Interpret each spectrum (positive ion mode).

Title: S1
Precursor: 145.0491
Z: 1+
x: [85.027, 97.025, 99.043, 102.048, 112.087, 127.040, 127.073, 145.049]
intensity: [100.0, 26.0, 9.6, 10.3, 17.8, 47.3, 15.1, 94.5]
ion: ["C4H5O2+", null, "C5H7O2+", null, null, "C6H7O3+", null, "C6H9O4+ precursor"]
Annotation: The ion is C6H9O4+. Retention time: 0.5 min.

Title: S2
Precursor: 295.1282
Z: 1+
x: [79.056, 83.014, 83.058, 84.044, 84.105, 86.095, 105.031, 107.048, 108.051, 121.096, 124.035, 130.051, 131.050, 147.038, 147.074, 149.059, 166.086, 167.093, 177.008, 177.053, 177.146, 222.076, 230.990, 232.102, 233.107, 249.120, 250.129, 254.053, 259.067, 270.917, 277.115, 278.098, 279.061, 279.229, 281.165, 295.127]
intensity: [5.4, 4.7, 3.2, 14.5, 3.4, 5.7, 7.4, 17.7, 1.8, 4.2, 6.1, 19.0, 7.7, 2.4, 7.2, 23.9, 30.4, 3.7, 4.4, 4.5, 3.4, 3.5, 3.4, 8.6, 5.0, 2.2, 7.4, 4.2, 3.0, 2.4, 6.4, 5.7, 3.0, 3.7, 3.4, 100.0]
ion: [null, null, null, "C4H6NO+", null, "C5H12N+", null, "C7H7O+", null, null, null, "C5H8NO3+", "C9H7O+", null, null, "C9H9O2+", "C9H12NO2+", "C6H15O5+", null, "C10H9O3+", null, "C11H12NO4+", null, null, null, null, null, null, null, null, null, null, null, null, null, "C14H19N2O5+ precursor"]
Annotation: Ion C14H19N2O5+, likely [M+H]+ of C14H18N2O5; structure open. Retention time: 1.4 min.
Ranked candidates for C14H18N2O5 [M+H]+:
0.19 NC(CCC(=O)NC(CC(=O)O)c1ccccc1)C(=O)O
0.16 Glutamylphenylalanine, NC(CCC(=O)NC(Cc1ccccc1)C(=O)O)C(=O)O
0.13 NC(=O)CCC(NC(Cc1ccccc1)C(=O)O)C(=O)O
0.52 none of these

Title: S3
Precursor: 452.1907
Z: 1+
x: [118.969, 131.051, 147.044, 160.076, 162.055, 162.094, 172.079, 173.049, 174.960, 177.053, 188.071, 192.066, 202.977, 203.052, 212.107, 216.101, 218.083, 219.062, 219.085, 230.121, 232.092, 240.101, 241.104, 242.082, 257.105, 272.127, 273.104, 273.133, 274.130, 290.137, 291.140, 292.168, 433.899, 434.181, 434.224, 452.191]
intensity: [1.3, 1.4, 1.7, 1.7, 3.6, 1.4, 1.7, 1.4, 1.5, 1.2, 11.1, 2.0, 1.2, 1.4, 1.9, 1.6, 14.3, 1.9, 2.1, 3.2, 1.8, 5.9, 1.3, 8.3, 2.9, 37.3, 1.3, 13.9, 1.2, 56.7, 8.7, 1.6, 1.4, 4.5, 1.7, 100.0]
ion: [null, null, null, null, "C9H8NO2+", null, null, null, null, null, "C11H10NO2+", null, null, null, null, null, "C12H12NO3+", null, null, null, null, "C15H14NO2+", null, "C14H12NO3+", null, "C16H18NO3+", null, null, null, "C16H20NO4+", null, null, null, "C22H28NO8+", null, "C22H30NO9+ precursor"]
Annotation: Ion C22H30NO9+, likely [M+H]+ of C22H29NO9; structure open. Retention time: 1.5 min.

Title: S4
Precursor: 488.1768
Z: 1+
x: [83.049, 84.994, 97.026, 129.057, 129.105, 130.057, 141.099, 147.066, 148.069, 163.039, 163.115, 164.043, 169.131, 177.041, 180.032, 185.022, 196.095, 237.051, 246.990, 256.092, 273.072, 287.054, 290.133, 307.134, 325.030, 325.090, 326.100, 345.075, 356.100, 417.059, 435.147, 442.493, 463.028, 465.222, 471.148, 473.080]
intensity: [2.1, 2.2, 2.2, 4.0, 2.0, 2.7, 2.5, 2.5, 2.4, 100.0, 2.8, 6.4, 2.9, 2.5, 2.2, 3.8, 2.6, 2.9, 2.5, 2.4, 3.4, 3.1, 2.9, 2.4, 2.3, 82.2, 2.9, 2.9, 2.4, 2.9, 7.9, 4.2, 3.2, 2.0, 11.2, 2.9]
ion: [null, null, null, null, null, null, null, null, null, "C9H7O3+", null, null, null, null, null, null, null, null, null, null, null, null, null, null, null, "C15H17O8+", null, null, null, null, "C18H27O12+", null, null, null, "C21H27O12+", null]
Annotation: Ion C21H30NO12+, likely [M+NH4]+ of C21H26O12; structure open. Class: Coumarins and derivatives. Retention time: 1.6 min.
Ranked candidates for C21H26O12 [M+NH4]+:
0.52 CC1OC(OCC2OC(Oc3ccc4ccc(=O)oc4c3)C(O)C(O)C2O)C(O)C(O)C1O
0.48 none of these

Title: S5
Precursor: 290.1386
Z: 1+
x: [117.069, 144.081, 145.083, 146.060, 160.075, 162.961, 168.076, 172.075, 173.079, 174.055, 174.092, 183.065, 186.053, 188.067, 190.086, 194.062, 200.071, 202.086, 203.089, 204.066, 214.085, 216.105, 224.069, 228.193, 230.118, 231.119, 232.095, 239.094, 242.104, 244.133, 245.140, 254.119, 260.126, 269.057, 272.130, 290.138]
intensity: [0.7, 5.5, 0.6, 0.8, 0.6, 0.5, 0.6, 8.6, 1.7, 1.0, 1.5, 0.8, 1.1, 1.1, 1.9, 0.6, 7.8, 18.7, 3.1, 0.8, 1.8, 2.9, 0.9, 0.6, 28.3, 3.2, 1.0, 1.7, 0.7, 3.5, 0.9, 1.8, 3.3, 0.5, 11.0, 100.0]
ion: ["C9H9+", "C10H10N+", null, "C9H8NO+", "C10H10NO+", null, null, "C11H10NO+", null, "C10H8NO2+", "C11H12NO+", "C9H11O4+", null, null, "C11H12NO2+", null, "C12H10NO2+", "C12H12NO2+", null, null, "C13H12NO2+", null, "C14H10NO2+", null, "C14H16NO2+", null, "C13H14NO3+", null, null, "C15H18NO2+", null, "C16H16NO2+", null, null, "C16H18NO3+", "C16H20NO4+ precursor"]
Annotation: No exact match. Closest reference: Dubinidine, COc1c2c(nc3ccccc13)OC(C(C)(O)CO)C2 ([M+H]+ 276.1230), shifted by +14.0157 (+CH2). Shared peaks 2, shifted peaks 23. That gives C16H19NO4 ([M+H]+). Probably one more CH2 (methylated form or homolog); the site is not known. The formula is firmer than the structure. Retention time: 1.6 min.

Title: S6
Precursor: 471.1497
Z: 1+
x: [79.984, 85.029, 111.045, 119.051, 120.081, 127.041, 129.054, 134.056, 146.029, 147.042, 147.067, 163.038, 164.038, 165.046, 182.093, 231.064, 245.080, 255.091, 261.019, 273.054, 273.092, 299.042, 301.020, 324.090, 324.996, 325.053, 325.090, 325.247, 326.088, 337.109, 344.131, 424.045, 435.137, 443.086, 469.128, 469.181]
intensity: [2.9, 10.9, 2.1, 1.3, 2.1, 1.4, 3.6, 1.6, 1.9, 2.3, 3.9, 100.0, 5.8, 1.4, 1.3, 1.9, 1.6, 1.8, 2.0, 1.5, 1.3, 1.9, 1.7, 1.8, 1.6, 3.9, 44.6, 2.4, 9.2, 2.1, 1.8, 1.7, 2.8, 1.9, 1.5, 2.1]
ion: [null, "C4H5O2+", null, null, null, null, null, null, null, null, null, "C9H7O3+", null, null, null, null, null, null, null, null, null, null, null, null, null, null, "C15H17O8+", null, null, null, null, null, null, null, null, null]
Annotation: Ion C21H27O12+, likely [M+H]+ of C21H26O12; structure open. Retention time: 1.6 min.
Ranked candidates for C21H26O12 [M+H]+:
0.43 CC1OC(OCC2OC(Oc3ccc4ccc(=O)oc4c3)C(O)C(O)C2O)C(O)C(O)C1O
0.06 CC1OC(OC2C(Oc3ccc4ccc(=O)oc4c3)OC(CO)C(O)C2O)C(O)C(O)C1O
0.51 none of these

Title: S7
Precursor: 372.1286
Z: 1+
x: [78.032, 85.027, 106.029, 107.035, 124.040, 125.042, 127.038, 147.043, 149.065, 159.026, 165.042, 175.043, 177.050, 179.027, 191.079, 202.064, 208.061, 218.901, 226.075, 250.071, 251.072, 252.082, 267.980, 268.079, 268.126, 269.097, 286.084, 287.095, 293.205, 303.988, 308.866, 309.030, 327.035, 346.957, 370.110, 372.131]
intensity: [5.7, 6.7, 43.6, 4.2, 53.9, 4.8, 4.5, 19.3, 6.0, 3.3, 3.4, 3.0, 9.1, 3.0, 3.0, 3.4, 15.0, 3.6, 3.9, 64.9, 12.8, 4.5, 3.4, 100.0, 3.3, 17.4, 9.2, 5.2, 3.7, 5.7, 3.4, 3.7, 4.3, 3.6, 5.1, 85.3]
ion: [null, "C4H5O2+", "C6H4NO+", null, "C6H6NO2+", null, "C6H7O3+", "C9H7O2+", null, null, null, null, null, null, null, null, "C10H10NO4+", null, null, "C12H12NO5+", null, null, null, "C12H14NO6+", null, null, null, null, null, null, null, null, null, null, null, "C16H22NO9+ precursor"]
Annotation: Ion C16H22NO9+, likely [M+H]+ of C16H21NO9; structure open. Retention time: 1.7 min.
Ranked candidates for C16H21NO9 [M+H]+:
0.13 CC(C)(OC1OC(COC(=O)c2cccnc2)C(O)C(O)C1O)C(=O)O (in silico)
0.87 none of these

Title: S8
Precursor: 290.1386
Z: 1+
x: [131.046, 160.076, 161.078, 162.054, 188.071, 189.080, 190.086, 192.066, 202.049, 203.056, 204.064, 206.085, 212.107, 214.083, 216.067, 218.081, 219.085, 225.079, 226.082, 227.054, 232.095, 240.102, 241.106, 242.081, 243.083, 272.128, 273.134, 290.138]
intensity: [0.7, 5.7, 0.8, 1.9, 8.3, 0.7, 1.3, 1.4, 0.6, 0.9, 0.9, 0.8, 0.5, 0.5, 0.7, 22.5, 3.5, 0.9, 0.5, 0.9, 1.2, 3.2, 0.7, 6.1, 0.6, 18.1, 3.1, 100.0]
ion: [null, "C10H10NO+", null, "C9H8NO2+", "C11H10NO2+", null, "C11H12NO2+", "C10H10NO3+", null, null, "C11H10NO3+", null, null, null, null, "C12H12NO3+", null, null, null, null, "C13H14NO3+", "C15H14NO2+", null, "C14H12NO3+", null, "C16H18NO3+", null, "C16H20NO4+ precursor"]
Annotation: Ion C16H20NO4+, likely [M+H]+ of C16H19NO4; structure open. Class: Quinolines and derivatives. Retention time: 2.1 min.
Ranked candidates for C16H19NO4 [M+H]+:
0.12 Balfourodine, COc1cccc2c(=O)c3c(n(C)c12)OC(C(C)(C)O)C3
0.12 COc1cccc2c3c(c(=O)n(C)c12)CC(C(C)(C)O)O3
0.07 COc1c2c(nc3c(OC)cccc13)OC(C)(C)C(O)C2
0.04 COc1c2c(nc3c(OC)cccc13)OC(C(C)(C)O)C2
0.65 none of these

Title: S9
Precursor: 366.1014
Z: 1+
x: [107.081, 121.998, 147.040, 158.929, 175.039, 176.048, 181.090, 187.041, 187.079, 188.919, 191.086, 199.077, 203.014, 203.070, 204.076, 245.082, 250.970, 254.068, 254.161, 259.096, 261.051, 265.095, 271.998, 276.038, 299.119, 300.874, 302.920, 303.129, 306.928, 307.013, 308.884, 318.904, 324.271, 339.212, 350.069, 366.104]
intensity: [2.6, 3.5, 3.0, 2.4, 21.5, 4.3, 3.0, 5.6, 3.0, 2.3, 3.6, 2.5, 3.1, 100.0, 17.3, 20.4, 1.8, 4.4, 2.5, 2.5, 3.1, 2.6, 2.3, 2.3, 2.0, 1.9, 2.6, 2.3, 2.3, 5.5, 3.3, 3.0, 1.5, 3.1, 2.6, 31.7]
ion: [null, null, null, null, "C10H7O3+", null, null, "C8H11O3S+", null, null, null, null, null, "C12H11O3+", null, null, null, null, null, null, null, null, null, null, null, null, null, null, null, null, null, null, null, null, null, "C17H20NO6S+ precursor"]
Annotation: The ion is C17H20NO6S+. Class: Coumarins and derivatives. Retention time: 2.4 min.

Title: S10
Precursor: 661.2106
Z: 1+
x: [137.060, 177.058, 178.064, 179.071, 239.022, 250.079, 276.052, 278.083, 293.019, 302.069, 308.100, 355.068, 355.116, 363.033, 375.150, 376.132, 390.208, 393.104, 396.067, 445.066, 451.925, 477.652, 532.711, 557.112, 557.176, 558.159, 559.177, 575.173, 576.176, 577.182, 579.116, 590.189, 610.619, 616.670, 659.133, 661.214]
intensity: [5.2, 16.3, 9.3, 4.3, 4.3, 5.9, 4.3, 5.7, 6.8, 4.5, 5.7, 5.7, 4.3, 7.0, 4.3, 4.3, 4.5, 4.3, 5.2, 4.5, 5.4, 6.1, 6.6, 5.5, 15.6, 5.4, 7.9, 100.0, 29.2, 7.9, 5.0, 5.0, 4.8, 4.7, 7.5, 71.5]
ion: ["C8H9O2+", null, null, "C10H11O3+", null, null, null, null, null, null, null, "C15H15O10+", null, null, "C13H27O12+", null, null, "C15H21O12+", null, null, null, null, null, null, null, null, null, null, null, null, null, null, null, null, null, "C30H38NaO15+ precursor"]
Annotation: The ion is C30H38NaO15+. Retention time: 2.8 min.

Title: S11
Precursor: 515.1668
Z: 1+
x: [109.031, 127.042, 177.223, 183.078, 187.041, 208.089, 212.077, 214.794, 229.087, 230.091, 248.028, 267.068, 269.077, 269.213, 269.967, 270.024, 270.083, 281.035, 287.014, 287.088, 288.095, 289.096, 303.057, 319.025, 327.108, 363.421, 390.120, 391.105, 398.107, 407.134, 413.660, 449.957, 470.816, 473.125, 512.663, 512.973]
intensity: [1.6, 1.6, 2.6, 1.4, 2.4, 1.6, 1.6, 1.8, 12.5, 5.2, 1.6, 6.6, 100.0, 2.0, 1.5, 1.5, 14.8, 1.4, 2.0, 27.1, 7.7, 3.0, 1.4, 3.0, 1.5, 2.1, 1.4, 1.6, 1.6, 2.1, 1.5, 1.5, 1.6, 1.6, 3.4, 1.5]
ion: [null, null, null, null, null, null, null, null, "C14H13O3+", null, null, null, "C14H14NaO4+", null, null, null, null, null, null, "C14H16NaO5+", null, null, null, null, null, null, null, null, null, null, null, null, null, null, null, null]
Annotation: The ion is C28H28NaO8+. Retention time: 3.2 min.

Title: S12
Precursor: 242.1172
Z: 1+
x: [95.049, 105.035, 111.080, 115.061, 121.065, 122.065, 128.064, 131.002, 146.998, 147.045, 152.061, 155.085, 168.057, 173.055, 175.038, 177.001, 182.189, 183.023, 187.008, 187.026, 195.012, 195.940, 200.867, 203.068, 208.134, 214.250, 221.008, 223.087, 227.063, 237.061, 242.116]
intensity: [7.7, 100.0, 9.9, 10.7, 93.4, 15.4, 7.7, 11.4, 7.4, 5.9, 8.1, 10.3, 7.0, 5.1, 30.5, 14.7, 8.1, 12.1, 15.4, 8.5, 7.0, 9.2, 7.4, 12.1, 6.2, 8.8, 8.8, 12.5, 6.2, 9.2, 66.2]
ion: ["C6H7O+", "C7H5O+", "C7H11O+", null, "C8H9O+", null, null, null, null, "C9H7O2+", null, "C12H11+", null, null, null, null, null, null, null, null, null, null, null, null, null, null, null, null, null, null, "C15H16NO2+ precursor"]
Annotation: The ion is C15H16NO2+. Retention time: 3.3 min.

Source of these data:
Species: Citrus sinensis
Acquired on: maXis 4G
Preparation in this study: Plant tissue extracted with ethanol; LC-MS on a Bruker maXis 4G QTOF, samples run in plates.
This injection: health: Sick; genotype: rootstock: 897 (Cleo x Flying Dragon Trifoliate); strain: Ruby Red; material: Roots; hlb disease rating: 3
Dataset: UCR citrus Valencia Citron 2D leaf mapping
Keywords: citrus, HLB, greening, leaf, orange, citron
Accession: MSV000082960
